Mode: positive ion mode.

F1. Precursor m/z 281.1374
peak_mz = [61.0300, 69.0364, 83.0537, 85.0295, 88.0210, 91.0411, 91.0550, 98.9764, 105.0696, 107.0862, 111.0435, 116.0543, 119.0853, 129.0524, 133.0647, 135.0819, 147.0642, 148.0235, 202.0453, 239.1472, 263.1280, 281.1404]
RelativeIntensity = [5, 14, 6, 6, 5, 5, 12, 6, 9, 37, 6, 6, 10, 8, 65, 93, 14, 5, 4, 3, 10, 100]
annotation = ["C2H5O2+", "", "", "C4H5O2+ (loss of C11H16O3)", "", "", "C7H7+ (loss of C8H14O5)", "", "C8H9+ (loss of C7H12O5)", "C8H11+ (loss of C7H10O5)", "C6H7O2+ (loss of C9H14O3)", "", "C9H11+ (loss of C6H10O5)", "", "C9H9O+ (loss of C6H12O4)", "C9H11O+ (loss of C6H10O4)", "C6H11O4+ (loss of C9H10O)", "", "", "", "C15H19O4+ (loss of H2O)", "C15H21O5+ (precursor)"]
Which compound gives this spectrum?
The ion is C15H21O5+. Estimated probability 0.99. Elutes at 42 s.

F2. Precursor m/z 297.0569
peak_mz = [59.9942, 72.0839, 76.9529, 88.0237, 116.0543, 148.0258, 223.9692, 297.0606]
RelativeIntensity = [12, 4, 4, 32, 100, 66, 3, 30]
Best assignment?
Putatively Disulfiram (C10H20N2S4, [M+H]+): CCN(CC)C(=S)SSC(=S)N(CC)CC. (Organic nitrogen compounds / Organonitrogen compounds). Elutes at 48 s.

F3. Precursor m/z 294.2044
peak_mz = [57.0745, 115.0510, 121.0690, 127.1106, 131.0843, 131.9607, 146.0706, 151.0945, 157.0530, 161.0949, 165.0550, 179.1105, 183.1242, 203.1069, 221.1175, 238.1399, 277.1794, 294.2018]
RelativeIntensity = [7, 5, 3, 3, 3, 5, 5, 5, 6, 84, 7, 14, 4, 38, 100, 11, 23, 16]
annotation = ["", "", "", "", "", "", "", "", "", "", "C9H9O3+ (loss of C8H19N)", "", "", "", "C13H17O3+ (loss of C4H11N)", "", "C17H25O3+ (loss of NH3)", ""]
Best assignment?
The ion is best explained as C17H28NO3+. Elutes at 57 s.

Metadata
Source: Homo sapiens
This injection: dose: 1 uM; method: positive ion mode; material: white adipose tissue; time: 7 days
Study: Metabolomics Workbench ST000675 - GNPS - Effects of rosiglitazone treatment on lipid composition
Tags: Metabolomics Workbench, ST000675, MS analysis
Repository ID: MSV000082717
